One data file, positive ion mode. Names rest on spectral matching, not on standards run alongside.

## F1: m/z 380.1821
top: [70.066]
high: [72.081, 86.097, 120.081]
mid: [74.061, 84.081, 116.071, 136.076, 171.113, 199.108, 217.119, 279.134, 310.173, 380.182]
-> C18H26N3O6+; most likely C18H25N3O6 as [M+H]+. No structure assigned. tR 1.0 min.
Peak formulas, by exact mass: 70.066 C4H8N+; 72.081 C4H10N+; 74.061 C3H8NO+; 84.081 C5H10N+; 86.097 C5H12N+; 116.071 C5H10NO2+; 136.076 C8H10NO+; 171.113 C8H15N2O2+; 199.108 C9H15N2O3+; 217.119 C9H17N2O4+; 279.134 C14H19N2O4+; 380.182 precursor

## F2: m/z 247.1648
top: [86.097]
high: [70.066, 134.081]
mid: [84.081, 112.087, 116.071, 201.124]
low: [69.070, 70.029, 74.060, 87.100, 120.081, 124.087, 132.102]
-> C11H23N2O4+; most likely C11H22N2O4 as [M+H]+. No structure assigned. Class: Carboxylic acids and derivatives. tR 1.0 min.
Peak formulas, by exact mass: 69.070 C5H9+; 70.029 C3H4NO+; 70.066 C4H8N+; 74.060 C3H8NO+; 84.081 C5H10N+; 86.097 C5H12N+; 116.071 C5H10NO2+; 132.102 C6H14NO2+; 134.081 C5H12NO3+; 201.124 C9H17N2O3+

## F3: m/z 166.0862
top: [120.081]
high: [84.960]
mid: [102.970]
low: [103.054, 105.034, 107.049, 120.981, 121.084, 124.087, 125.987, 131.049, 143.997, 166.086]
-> Ion formula C9H12NO2+; adduct and structure open. Possibly formed in the source. tR 1.0 min.

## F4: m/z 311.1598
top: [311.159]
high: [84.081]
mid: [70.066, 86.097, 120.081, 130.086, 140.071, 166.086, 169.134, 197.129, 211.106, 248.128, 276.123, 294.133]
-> Tentative composition C15H23N2O5+. tR 1.0 min.
Peak formulas, by exact mass: 70.066 C4H8N+; 84.081 C5H10N+; 86.097 C5H12N+; 130.086 C6H12NO2+; 140.071 C7H10NO2+; 166.086 C9H12NO2+; 169.134 C9H17N2O+; 197.129 C10H17N2O2+; 248.128 C14H18NO3+; 276.123 C15H18NO4+; 294.133 C15H20NO5+; 311.159 precursor

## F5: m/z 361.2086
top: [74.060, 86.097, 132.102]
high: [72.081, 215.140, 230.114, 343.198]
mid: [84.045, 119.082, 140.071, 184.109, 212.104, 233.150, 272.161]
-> C15H29N4O6+; most likely C15H28N4O6 as [M+H]+. No structure assigned. tR 1.1 min.
Peak formulas, by exact mass: 72.081 C4H10N+; 74.060 C3H8NO+; 84.045 C4H6NO+; 86.097 C5H12N+; 119.082 C4H11N2O2+; 132.102 C6H14NO2+; 140.071 C7H10NO2+; 184.109 C8H14N3O2+; 212.104 C9H14N3O3+; 215.140 C10H19N2O3+; 230.114 C9H16N3O4+; 233.150 C10H21N2O4+; 272.161 C12H22N3O4+; 343.198 C15H27N4O5+

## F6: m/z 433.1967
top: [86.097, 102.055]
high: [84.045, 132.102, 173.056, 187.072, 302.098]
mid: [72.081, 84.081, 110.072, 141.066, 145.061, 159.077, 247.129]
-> C17H29N4O9+; most likely C17H28N4O9 as [M+H]+. No structure assigned. Class: Polypeptides. tR 1.2 min.
Peak formulas, by exact mass: 72.081 C4H10N+; 84.045 C4H6NO+; 84.081 C5H10N+; 86.097 C5H12N+; 102.055 C4H8NO2+; 110.072 C5H8N3+; 132.102 C6H14NO2+; 141.066 C6H9N2O2+; 145.061 C5H9N2O3+; 159.077 C6H11N2O3+; 173.056 C6H9N2O4+; 187.072 C7H11N2O4+; 247.129 C10H19N2O5+; 302.098 C11H16N3O7+

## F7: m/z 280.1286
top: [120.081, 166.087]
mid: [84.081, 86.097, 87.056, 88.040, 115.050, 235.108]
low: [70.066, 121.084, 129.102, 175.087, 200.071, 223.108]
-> Ion formula C13H18N3O4+; adduct and structure open. Class: Carboxylic acids and derivatives. tR 1.2 min.
Peak formulas, by exact mass: 70.066 C4H8N+; 84.081 C5H10N+; 86.097 C5H12N+; 87.056 C3H7N2O+; 88.040 C3H6NO2+; 115.050 C4H7N2O2+; 129.102 C6H13N2O+; 166.087 C9H12NO2+; 175.087 C10H11N2O+; 200.071 C12H10NO2+; 223.108 C11H15N2O3+; 235.108 C12H15N2O3+

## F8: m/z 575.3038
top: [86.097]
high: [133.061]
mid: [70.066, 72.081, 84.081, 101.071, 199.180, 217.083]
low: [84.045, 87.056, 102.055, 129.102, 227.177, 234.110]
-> C24H43N6O10+; most likely C24H42N6O10 as [M+H]+. No structure assigned. tR 1.2 min.
Peak formulas, by exact mass: 70.066 C4H8N+; 72.081 C4H10N+; 84.045 C4H6NO+; 84.081 C5H10N+; 86.097 C5H12N+; 87.056 C3H7N2O+; 101.071 C4H9N2O+; 102.055 C4H8NO2+; 129.102 C6H13N2O+; 133.061 C4H9N2O3+; 199.180 C11H23N2O+; 227.177 C12H23N2O2+; 234.110 C8H16N3O5+

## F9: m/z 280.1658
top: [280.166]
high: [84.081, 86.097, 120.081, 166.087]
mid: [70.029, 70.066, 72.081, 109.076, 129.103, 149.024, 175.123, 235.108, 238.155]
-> Ion formula C14H22N3O3+; adduct and structure open. Class: Carboxylic acids and derivatives. tR 1.3 min.
Peak formulas, by exact mass: 70.029 C3H4NO+; 70.066 C4H8N+; 72.081 C4H10N+; 84.081 C5H10N+; 86.097 C5H12N+; 109.076 C6H9N2+; 129.103 C6H13N2O+; 149.024 C8H5O3+; 166.087 C9H12NO2+; 175.123 C11H15N2+; 235.108 C12H15N2O3+; 238.155 C12H20N3O2+; 280.166 precursor

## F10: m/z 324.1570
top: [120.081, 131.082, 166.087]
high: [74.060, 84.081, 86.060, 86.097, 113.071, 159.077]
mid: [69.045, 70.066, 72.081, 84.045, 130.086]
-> Ion formula C15H22N3O5+; adduct and structure open. Class: Carboxylic acids and derivatives. Possibly formed in the source. tR 1.3 min.
Peak formulas, by exact mass: 69.045 C3H5N2+; 70.066 C4H8N+; 72.081 C4H10N+; 74.060 C3H8NO+; 84.045 C4H6NO+; 84.081 C5H10N+; 86.060 C4H8NO+; 86.097 C5H12N+; 113.071 C5H9N2O+; 130.086 C6H12NO2+; 131.082 C5H11N2O2+; 159.077 C6H11N2O3+; 166.087 C9H12NO2+

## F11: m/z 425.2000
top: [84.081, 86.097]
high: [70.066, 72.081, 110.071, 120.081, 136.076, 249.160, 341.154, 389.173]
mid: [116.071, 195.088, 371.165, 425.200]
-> C17H30N4NaO7+; most likely C17H30N4O7 as [M+Na]+. No structure assigned. Class: Polypeptides. Another ion of the same compound would help confirm this. tR 1.4 min.
Peak formulas, by exact mass: 70.066 C4H8N+; 72.081 C4H10N+; 84.081 C5H10N+; 86.097 C5H12N+; 110.071 C5H8N3+; 116.071 C5H10NO2+; 136.076 C8H10NO+; 249.160 C14H21N2O2+; 425.200 precursor

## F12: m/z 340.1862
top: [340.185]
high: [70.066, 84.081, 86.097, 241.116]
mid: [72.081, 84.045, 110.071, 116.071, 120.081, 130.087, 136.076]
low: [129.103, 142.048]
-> C14H27N3NaO5+; most likely C14H27N3O5 as [M+Na]+. No structure assigned. tR 1.5 min.
Peak formulas, by exact mass: 70.066 C4H8N+; 72.081 C4H10N+; 84.045 C4H6NO+; 84.081 C5H10N+; 86.097 C5H12N+; 110.071 C5H8N3+; 116.071 C5H10NO2+; 129.103 C6H13N2O+; 130.087 C6H12NO2+; 136.076 C8H10NO+; 142.048 C4H9NNaO3+; 241.116 C9H18N2NaO4+; 340.185 precursor

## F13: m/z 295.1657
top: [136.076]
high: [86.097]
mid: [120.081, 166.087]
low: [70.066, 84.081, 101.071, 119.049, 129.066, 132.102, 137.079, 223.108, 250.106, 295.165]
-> Level 2: H-Tyr-Leu-OH | C15H22N2O4 | [M+H]+ | CC(C)CC(NC(=O)C(N)Cc1ccc(O)cc1)C(=O)O A positional isomer or stereoisomer could give the same spectrum. Compound class: Carboxylic acids and derivatives. tR 1.5 min.
Peak formulas, by exact mass: 70.066 C4H8N+; 84.081 C5H10N+; 86.097 C5H12N+; 119.049 C8H7O+; 132.102 C6H14NO2+; 136.076 C8H10NO+; 166.087 C9H12NO2+; 295.165 precursor

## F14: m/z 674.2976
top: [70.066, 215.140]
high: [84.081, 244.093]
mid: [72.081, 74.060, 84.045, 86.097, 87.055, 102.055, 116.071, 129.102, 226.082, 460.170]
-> C27H44N7O13+; most likely C27H43N7O13 as [M+H]+. No structure assigned. tR 1.5 min.
Peak formulas, by exact mass: 70.066 C4H8N+; 72.081 C4H10N+; 74.060 C3H8NO+; 84.045 C4H6NO+; 84.081 C5H10N+; 86.097 C5H12N+; 87.055 C3H7N2O+; 102.055 C4H8NO2+; 116.071 C5H10NO2+; 129.102 C6H13N2O+; 215.140 C10H19N2O3+; 226.082 C9H12N3O4+; 460.170 C17H26N5O10+

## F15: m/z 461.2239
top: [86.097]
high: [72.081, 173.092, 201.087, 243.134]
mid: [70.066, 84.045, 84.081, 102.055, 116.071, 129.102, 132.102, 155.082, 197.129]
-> C19H33N4O9+; most likely C19H32N4O9 as [M+H]+. No structure assigned. Class: Polypeptides. tR 1.6 min.
Peak formulas, by exact mass: 70.066 C4H8N+; 72.081 C4H10N+; 84.045 C4H6NO+; 84.081 C5H10N+; 86.097 C5H12N+; 102.055 C4H8NO2+; 116.071 C5H10NO2+; 129.102 C6H13N2O+; 132.102 C6H14NO2+; 155.082 C7H11N2O2+; 173.092 C7H13N2O3+; 197.129 C10H17N2O2+; 201.087 C8H13N2O4+; 243.134 C11H19N2O4+

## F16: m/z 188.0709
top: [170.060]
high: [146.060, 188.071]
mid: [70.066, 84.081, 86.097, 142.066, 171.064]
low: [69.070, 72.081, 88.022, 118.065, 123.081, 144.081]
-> Ion formula C11H10NO2+; adduct and structure open. tR 1.6 min.
Peak formulas, by exact mass: 118.065 C8H8N+; 142.066 C10H8N+; 144.081 C10H10N+; 146.060 C9H8NO+; 170.060 C11H8NO+; 188.071 precursor

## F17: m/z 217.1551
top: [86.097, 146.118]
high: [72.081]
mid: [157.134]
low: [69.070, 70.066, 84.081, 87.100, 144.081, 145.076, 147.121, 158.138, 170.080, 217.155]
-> C10H21N2O3+; most likely C10H20N2O3 as [M+H]+. No structure assigned. Class: Carboxylic acids and derivatives. tR 1.8 min.
Peak formulas, by exact mass: 70.066 C4H8N+; 72.081 C4H10N+; 84.081 C5H10N+; 86.097 C5H12N+; 146.118 C7H16NO2+; 157.134 C8H17N2O+; 217.155 precursor

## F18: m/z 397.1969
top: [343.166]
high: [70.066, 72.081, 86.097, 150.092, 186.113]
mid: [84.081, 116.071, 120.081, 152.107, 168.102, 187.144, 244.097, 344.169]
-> C19H29N2O7+; most likely C19H28N2O7 as [M+H]+. No structure assigned. tR 1.8 min.
Peak formulas, by exact mass: 70.066 C4H8N+; 72.081 C4H10N+; 84.081 C5H10N+; 86.097 C5H12N+; 116.071 C5H10NO2+; 150.092 C9H12NO+; 152.107 C9H14NO+; 168.102 C9H14NO2+; 186.113 C9H16NO3+; 187.144 C9H19N2O2+; 343.166 C19H23N2O4+

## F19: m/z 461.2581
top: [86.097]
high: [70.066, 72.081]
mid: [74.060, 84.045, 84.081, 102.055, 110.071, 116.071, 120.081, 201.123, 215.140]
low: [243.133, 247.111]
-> C20H37N4O8+; most likely C20H36N4O8 as [M+H]+. No structure assigned. tR 1.8 min.
Peak formulas, by exact mass: 70.066 C4H8N+; 72.081 C4H10N+; 74.060 C3H8NO+; 84.045 C4H6NO+; 84.081 C5H10N+; 86.097 C5H12N+; 102.055 C4H8NO2+; 110.071 C5H8N3+; 116.071 C5H10NO2+; 201.123 C9H17N2O3+; 215.140 C10H19N2O3+; 243.133 C11H19N2O4+

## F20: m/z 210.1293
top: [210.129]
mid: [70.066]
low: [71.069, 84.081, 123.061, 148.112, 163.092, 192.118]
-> C12H17FNO+; most likely C12H16FNO as [M+H]+. No structure assigned. tR 1.8 min.
Peak formulas, by exact mass: 70.066 C4H8N+; 84.081 C5H10N+; 123.061 C8H8F+; 163.092 C11H12F+; 192.118 C12H15FN+; 210.129 precursor
Ranked candidates for C12H16FNO [M+H]+: 0.18 [(3S,4R)-4-(4-fluorophenyl)piperidin-3-yl]methanol, OCC1CNCCC1c1ccc(F)cc1; 0.82 something else

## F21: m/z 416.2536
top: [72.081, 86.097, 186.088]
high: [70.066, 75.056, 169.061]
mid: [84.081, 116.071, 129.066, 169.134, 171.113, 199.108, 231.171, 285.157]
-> C18H34N5O6+; most likely C18H33N5O6 as [M+H]+. No structure assigned. tR 1.8 min.
Peak formulas, by exact mass: 70.066 C4H8N+; 72.081 C4H10N+; 75.056 C2H7N2O+; 84.081 C5H10N+; 86.097 C5H12N+; 116.071 C5H10NO2+; 129.066 C5H9N2O2+; 169.061 C7H9N2O3+; 169.134 C9H17N2O+; 171.113 C8H15N2O2+; 186.088 C7H12N3O3+; 199.108 C9H15N2O3+; 231.171 C11H23N2O3+; 285.157 C12H21N4O4+

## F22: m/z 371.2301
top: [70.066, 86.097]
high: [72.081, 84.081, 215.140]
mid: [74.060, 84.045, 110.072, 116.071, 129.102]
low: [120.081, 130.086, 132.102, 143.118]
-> C17H31N4O5+; most likely C17H30N4O5 as [M+H]+. No structure assigned. Class: Polypeptides. tR 1.8 min.
Peak formulas, by exact mass: 70.066 C4H8N+; 72.081 C4H10N+; 74.060 C3H8NO+; 84.045 C4H6NO+; 84.081 C5H10N+; 86.097 C5H12N+; 110.072 C5H8N3+; 116.071 C5H10NO2+; 129.102 C6H13N2O+; 130.086 C6H12NO2+; 132.102 C6H14NO2+; 143.118 C7H15N2O+; 215.140 C10H19N2O3+
Ranked candidates for C17H30N4O5 [M+H]+: 0.13 CC(C)C(NC(=O)C1CCCN1C(=O)C(NC(=O)CN)C(C)C)C(=O)O (in silico); 0.03 CCC(C)C(NC(N)=O)C(=O)N1CCCC1C(=O)NC(C(=O)O)C(C)C (in silico); 0.84 something else

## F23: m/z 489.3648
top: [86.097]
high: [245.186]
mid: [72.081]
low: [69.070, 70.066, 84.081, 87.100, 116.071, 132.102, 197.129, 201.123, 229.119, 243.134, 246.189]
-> Ion formula C24H49N4O6+; adduct and structure open. Class: Carboxylic acids and derivatives. tR 1.9 min.
Peak formulas, by exact mass: 70.066 C4H8N+; 72.081 C4H10N+; 86.097 C5H12N+; 201.123 C9H17N2O3+; 245.186 C12H25N2O3+
Ranked candidates for C12H24N2O3 [2M+H]+: 0.27 H-Leu-Ile-OH, CCC(C)C(NC(=O)C(N)CC(C)C)C(=O)O; 0.13 Leucylleucine, CC(C)CC(N)C(=O)NC(CC(C)C)C(=O)O; 0.11 Isoleucylisoleucine, CCC(C)C(N)C(=O)NC(C(=O)O)C(C)CC; 0.09 H-Ile-Leu-OH, CCC(C)C(N)C(=O)NC(CC(C)C)C(=O)O; 0.40 something else

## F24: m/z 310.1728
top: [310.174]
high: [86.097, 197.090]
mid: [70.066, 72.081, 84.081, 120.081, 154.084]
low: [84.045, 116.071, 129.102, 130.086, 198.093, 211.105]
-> C13H25N3NaO4+; most likely C13H25N3O4 as [M+Na]+. No structure assigned. tR 1.9 min.
Peak formulas, by exact mass: 70.066 C4H8N+; 72.081 C4H10N+; 84.045 C4H6NO+; 84.081 C5H10N+; 86.097 C5H12N+; 116.071 C5H10NO2+; 129.102 C6H13N2O+; 130.086 C6H12NO2+; 154.084 C6H13NNaO2+; 197.090 C7H14N2NaO3+; 211.105 C8H16N2NaO3+; 310.174 precursor

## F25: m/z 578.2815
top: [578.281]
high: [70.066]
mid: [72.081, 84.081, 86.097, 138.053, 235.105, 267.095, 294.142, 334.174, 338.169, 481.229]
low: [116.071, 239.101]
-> C25H41N5NaO9+; most likely C25H41N5O9 as [M+Na]+. No structure assigned. tR 1.9 min.
Peak formulas, by exact mass: 70.066 C4H8N+; 72.081 C4H10N+; 84.081 C5H10N+; 86.097 C5H12N+; 116.071 C5H10NO2+; 138.053 C5H9NNaO2+; 239.101 C9H16N2NaO4+; 578.281 precursor

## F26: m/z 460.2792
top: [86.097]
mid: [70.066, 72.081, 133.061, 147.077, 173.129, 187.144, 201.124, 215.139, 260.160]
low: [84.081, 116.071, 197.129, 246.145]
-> C20H38N5O7+; most likely C20H37N5O7 as [M+H]+. No structure assigned. tR 1.9 min.
Peak formulas, by exact mass: 70.066 C4H8N+; 72.081 C4H10N+; 84.081 C5H10N+; 86.097 C5H12N+; 116.071 C5H10NO2+; 133.061 C4H9N2O3+; 147.077 C5H11N2O3+; 173.129 C8H17N2O2+; 187.144 C9H19N2O2+; 197.129 C10H17N2O2+; 201.124 C9H17N2O3+; 215.139 C10H19N2O3+; 246.145 C10H20N3O4+; 260.160 C11H22N3O4+

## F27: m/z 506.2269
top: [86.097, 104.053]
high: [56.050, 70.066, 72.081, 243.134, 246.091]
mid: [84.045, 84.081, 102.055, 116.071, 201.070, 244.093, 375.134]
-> C20H36N5O8S+; most likely C20H35N5O8S as [M+H]+. No structure assigned. Class: Polypeptides. tR 2.0 min.
Peak formulas, by exact mass: 56.050 C3H6N+; 70.066 C4H8N+; 72.081 C4H10N+; 84.045 C4H6NO+; 84.081 C5H10N+; 86.097 C5H12N+; 102.055 C4H8NO2+; 104.053 C4H10NS+; 116.071 C5H10NO2+; 243.134 C11H19N2O4+; 244.093 C9H14N3O5+; 375.134 C14H23N4O6S+
Ranked candidates for C20H35N5O8S [M+H]+: 0.09 CCC(C)C(NC(=O)C(CCC(=O)O)NC(=O)C(CC(N)=O)NC(=O)C(N)CCSC)C(=O)O (in silico); 0.06 CSCCC(N)C(=O)NC(CC(N)=O)C(=O)NC(CCC(=O)O)C(=O)NC(CC(C)C)C(=O)O (in silico); 0.85 something else

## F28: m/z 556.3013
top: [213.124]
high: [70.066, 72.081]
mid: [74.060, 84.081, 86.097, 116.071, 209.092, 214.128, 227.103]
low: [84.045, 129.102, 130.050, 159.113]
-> C25H42N5O9+; most likely C25H41N5O9 as [M+H]+. No structure assigned. Class: Polypeptides. tR 2.0 min.
Peak formulas, by exact mass: 70.066 C4H8N+; 72.081 C4H10N+; 74.060 C3H8NO+; 84.045 C4H6NO+; 84.081 C5H10N+; 86.097 C5H12N+; 116.071 C5H10NO2+; 129.102 C6H13N2O+; 130.050 C5H8NO3+; 159.113 C7H15N2O2+; 209.092 C10H13N2O3+; 213.124 C10H17N2O3+; 227.103 C10H15N2O4+
Ranked candidates for C25H41N5O9 [M+H]+: 0.20 CC(=O)NC(C(=O)NC(C(=O)NC(C(=O)N1CCCC1C(=O)N1CCCC1C(=O)O)C(C)C)C(C)O)C(C)O (in silico); 0.80 something else

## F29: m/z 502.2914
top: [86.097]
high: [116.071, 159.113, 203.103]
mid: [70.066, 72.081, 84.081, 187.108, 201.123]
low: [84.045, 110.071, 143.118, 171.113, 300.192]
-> C22H40N5O8+; most likely C22H39N5O8 as [M+H]+. No structure assigned. tR 2.0 min.
Peak formulas, by exact mass: 70.066 C4H8N+; 72.081 C4H10N+; 84.045 C4H6NO+; 84.081 C5H10N+; 86.097 C5H12N+; 110.071 C5H8N3+; 116.071 C5H10NO2+; 143.118 C7H15N2O+; 159.113 C7H15N2O2+; 171.113 C8H15N2O2+; 187.108 C8H15N2O3+; 201.123 C9H17N2O3+; 203.103 C8H15N2O4+; 300.192 C14H26N3O4+

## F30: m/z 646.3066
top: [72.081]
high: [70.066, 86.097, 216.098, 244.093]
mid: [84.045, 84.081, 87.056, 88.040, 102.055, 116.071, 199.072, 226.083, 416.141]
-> C26H44N7O12+; most likely C26H43N7O12 as [M+H]+. No structure assigned. Class: Carboxylic acids and derivatives. tR 2.1 min.
Peak formulas, by exact mass: 70.066 C4H8N+; 72.081 C4H10N+; 84.045 C4H6NO+; 84.081 C5H10N+; 86.097 C5H12N+; 87.056 C3H7N2O+; 88.040 C3H6NO2+; 102.055 C4H8NO2+; 116.071 C5H10NO2+; 416.141 C15H22N5O9+

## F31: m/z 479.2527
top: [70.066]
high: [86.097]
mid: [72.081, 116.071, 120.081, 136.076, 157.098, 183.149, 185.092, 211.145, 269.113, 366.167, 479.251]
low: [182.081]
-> C23H35N4O7+; most likely C23H34N4O7 as [M+H]+. No structure assigned. Class: Polypeptides. tR 2.1 min.
Peak formulas, by exact mass: 70.066 C4H8N+; 72.081 C4H10N+; 86.097 C5H12N+; 116.071 C5H10NO2+; 136.076 C8H10NO+; 157.098 C7H13N2O2+; 182.081 C9H12NO3+; 183.149 C10H19N2O+; 185.092 C8H13N2O3+; 211.145 C11H19N2O2+; 269.113 C12H17N2O5+; 366.167 C17H24N3O6+; 479.251 precursor
Ranked candidates for C23H34N4O7 [M+H]+: 0.14 CC(C)CC(N)C(=O)N1CCCC1C(=O)NC(CO)C(=O)NC(Cc1ccc(O)cc1)C(=O)O (in silico); 0.04 CCC(C)C(N)C(=O)N1CCCC1C(=O)NC(CO)C(=O)NC(Cc1ccc(O)cc1)C(=O)O (in silico); 0.82 something else

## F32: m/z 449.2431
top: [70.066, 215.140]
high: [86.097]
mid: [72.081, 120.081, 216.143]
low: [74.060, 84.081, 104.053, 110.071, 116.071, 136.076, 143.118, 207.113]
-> C22H33N4O6+; most likely C22H32N4O6 as [M+H]+. No structure assigned. Class: Polypeptides. tR 2.2 min.
Peak formulas, by exact mass: 70.066 C4H8N+; 72.081 C4H10N+; 74.060 C3H8NO+; 84.081 C5H10N+; 86.097 C5H12N+; 110.071 C5H8N3+; 116.071 C5H10NO2+; 136.076 C8H10NO+; 143.118 C7H15N2O+; 207.113 C11H15N2O2+; 215.140 C10H19N2O3+
Ranked candidates for C22H32N4O6 [M+H]+: 0.17 CC(C)C(NC(=O)C1CCCN1C(=O)C(CO)NC(=O)C(N)Cc1ccccc1)C(=O)O (in silico); 0.03 CC(C)C(NC(=O)C1CCCN1C(=O)C(Cc1ccccc1)NC(=O)C(N)CO)C(=O)O (in silico); 0.80 something else

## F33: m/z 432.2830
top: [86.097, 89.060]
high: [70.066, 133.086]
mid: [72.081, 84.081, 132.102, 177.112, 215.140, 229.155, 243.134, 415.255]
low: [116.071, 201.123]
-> Ion formula C18H42NO10+; adduct and structure open. Class: Organooxygen compounds. tR 2.2 min.
Peak formulas, by exact mass: 89.060 C4H9O2+; 133.086 C6H13O3+; 177.112 C8H17O4+; 415.255 C18H39O10+

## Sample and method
Organism or sample type: Mus musculus
Acquired on: QExactive
Strain: DBA/2J
Material: feces
Time: 2 weeks
Project: Mouse Paroxetine administration
